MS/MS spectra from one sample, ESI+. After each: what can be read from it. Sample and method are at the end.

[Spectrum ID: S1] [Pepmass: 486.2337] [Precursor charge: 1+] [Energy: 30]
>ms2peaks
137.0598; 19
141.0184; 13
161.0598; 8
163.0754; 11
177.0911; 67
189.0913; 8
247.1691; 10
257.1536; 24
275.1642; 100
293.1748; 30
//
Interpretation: Main product ions: 293.1748 C17H25O4+, 275.1642 C17H23O3+, 257.1536 C17H21O2+, 177.0911 C11H13O2+, 141.0184 C6H5O4+, 137.0598 C8H9O2+. Ion C23H36NO10+, likely [M+NH4]+ of C23H32O10; structure open. RT 2.7 min.

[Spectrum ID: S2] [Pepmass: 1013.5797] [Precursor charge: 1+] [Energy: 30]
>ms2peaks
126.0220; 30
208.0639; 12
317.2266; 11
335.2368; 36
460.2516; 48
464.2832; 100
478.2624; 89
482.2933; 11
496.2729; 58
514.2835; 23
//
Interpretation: Unknown. RT 2.6 min.

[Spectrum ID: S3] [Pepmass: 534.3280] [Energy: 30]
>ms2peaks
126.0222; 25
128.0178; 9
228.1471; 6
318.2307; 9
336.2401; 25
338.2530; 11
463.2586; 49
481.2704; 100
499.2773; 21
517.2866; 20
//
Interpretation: Not annotated. RT 2.7 min.

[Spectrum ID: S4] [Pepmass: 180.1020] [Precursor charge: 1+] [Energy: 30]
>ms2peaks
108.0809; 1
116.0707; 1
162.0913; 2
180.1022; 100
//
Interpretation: Assigned ions: 162.0913 C10H12NO+, 116.0707 C5H10NO2+, 108.0809 C7H10N+. Ion formula C10H14NO2+; adduct and structure open. RT 2.7 min.

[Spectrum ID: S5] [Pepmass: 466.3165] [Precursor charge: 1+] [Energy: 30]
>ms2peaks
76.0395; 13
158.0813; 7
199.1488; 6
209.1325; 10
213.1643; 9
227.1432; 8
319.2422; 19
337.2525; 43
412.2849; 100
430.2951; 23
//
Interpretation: Neutral losses: H4O2 (two waters) to 430.2951. glycocholic acid, C26H43NO6, [M+H]+, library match (level 2). SMILES CC(CCC(=O)NCC(=O)O)C1CCC2C3C(O)CC4CC(O)CCC4(C)C3CC(O)C12C. Compound class: Steroids and steroid derivatives. RT 2.7 min.

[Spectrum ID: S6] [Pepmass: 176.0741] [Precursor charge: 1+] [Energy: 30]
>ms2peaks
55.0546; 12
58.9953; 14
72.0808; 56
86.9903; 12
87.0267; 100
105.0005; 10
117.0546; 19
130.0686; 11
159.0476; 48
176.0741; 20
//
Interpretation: Peaks explained: 159.0476 C7H11O2S+, 130.0686 C6H12NS+, 87.0267 C4H7S+, 86.9903 C3H3OS+, 58.9953 C2H3S+, 55.0546 C4H7+. Level 3: related to the [M+H]+ ion of S-allyl-L-cysteine, C=CCSCC(N)C(=O)O, with +CH2 (+14.0157 Da). 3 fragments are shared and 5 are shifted. That gives C7H13NO2S ([M+H]+). Treat the relationship as a lead only. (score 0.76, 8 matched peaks). RT 2.6 min.

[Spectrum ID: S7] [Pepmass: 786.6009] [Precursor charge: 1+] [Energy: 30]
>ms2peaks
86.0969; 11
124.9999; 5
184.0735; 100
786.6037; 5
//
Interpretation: Peaks explained: 184.0735 C5H15NO4P+, 124.9999 C2H6O4P+, 86.0969 C5H12N+. Ion formula C44H85NO8P+; adduct and structure open. Class: Glycerophospholipids. RT 2.7 min.

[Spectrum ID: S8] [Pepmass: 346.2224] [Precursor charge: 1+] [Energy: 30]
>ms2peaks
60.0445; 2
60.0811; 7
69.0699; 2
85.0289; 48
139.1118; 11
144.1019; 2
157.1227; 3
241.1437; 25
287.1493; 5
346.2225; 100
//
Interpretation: Main product ions: 241.1437 C13H21O4+, 85.0289 C4H5O2+. Lipid: CAR 10:1;O2 (C17H31NO6, [M+H]+). RT 2.7 min.

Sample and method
MS platform: Thermo Q Exactive HF hybrid Orbitrap
Run type: pooled QC
Run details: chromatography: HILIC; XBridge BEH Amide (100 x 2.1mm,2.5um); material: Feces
Study: Short-term alterations in dietary amino acids override host genetic susceptibility and reveal mechanisms of Salmonella Typhimurium small intestine colonization
Accession: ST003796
